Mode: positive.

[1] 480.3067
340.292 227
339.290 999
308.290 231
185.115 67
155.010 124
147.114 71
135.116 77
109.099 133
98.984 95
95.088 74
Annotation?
Fragments: 339.290 C21H39O3+, 155.010 C3H8O5P+, 135.116 C10H15+, 98.984 H4O4P+. Level 3: LPE 18:1 | C23H46NO7P | [M+H]+. Observed at 406 s.

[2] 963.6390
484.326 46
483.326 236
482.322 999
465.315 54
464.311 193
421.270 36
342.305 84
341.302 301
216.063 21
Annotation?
Peaks explained: 482.322 C23H49NO7P+, 464.311 C23H47NO6P+. Ion formula C46H97N2O14P2+; adduct and structure open. Estimated probability 0.95. Observed at 433 s.

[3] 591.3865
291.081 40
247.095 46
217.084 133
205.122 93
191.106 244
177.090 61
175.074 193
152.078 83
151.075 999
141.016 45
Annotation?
Assigned ions: 205.122 C13H17O2+, 191.106 C12H15O2+, 175.074 C11H11O2+, 151.075 C9H11O2+. Ion formula C34H55O8+; adduct and structure open. Likely class: Prenol lipids. Estimated probability 0.95. Observed at 441 s.

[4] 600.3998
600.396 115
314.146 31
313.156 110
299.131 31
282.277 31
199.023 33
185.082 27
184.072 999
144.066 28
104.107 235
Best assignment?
Main product ions: 184.072 C5H15NO4P+, 104.107 C5H14NO+. Level 3: LPC 24:4 | C32H58NO7P | [M+H]+. Observed at 448 s.

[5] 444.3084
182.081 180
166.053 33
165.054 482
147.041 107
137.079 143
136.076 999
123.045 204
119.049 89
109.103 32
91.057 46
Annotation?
Diagnostic: 136.076 tyrosine immonium. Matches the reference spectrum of FA 18:2 amide of tyrosine: C27H41NO4, ion [M+H]+. The chain is known only by its carbons and double bonds. Observed at 450 s.

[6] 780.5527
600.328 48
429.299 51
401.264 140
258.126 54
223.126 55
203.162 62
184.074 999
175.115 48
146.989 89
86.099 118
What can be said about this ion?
Peaks explained: 401.264 C18H42O7P+, 184.074 C12H10NO+. Fragments are those of a phosphatidylcholine. Mass fits PC 36:5, C44H78NO8P, as [M+H]+. Only the total of carbons and double bonds is known. Observed at 464 s.

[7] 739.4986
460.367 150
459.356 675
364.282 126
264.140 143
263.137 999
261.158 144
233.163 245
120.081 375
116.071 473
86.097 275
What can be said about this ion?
Fragments: 459.356 C28H47N2O3+, 263.137 C14H19N2O3+, 120.081 C8H10N+, 116.071 C5H10NO2+. C42H67N4O7+; most likely C42H66N4O7 as [M+H]+. No structure assigned. Likely class: Carboxylic acids and derivatives. Estimated probability 0.96. Observed at 478 s.

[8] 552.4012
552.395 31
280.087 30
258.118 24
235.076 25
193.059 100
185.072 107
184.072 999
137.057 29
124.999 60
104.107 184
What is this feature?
[M+H]+ of LPC 20:0, C28H58NO7P (rule-based lipid annotation). The spectrum gives chain length, not branching or attachment site. Observed at 496 s.

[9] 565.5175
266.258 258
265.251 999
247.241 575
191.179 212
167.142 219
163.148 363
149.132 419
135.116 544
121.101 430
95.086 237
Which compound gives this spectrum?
Ion formula C36H69O4+; adduct and structure open. Likely class: Fatty Acyls. Estimated probability 1.00. Observed at 528 s.

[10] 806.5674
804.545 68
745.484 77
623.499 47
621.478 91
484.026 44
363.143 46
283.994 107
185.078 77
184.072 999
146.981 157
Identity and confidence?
Peaks explained: 283.994 C10H7NO7P+, 184.072 C5H15NO4P+. C46H81NO8P+; most likely C46H80NO8P as [M+H]+. No structure assigned. Estimated probability 0.90. Observed at 540 s.

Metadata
Organism or sample type: Mus musculus
MS platform: maXis
Run details: method: C18 reverse phase, ESI positive, maXis Impact HD; material: ileum; health: healthy; treatment: gavage of Taurocholic acid; extract: methanol-water (7:3); background: antibiotic treated (ampicillin, vancomycin, neomycin, metronidazole)
Study: Antibiotic Mice All Tissue
Tags: Antibiotics, Bile Acids, Mice tissue
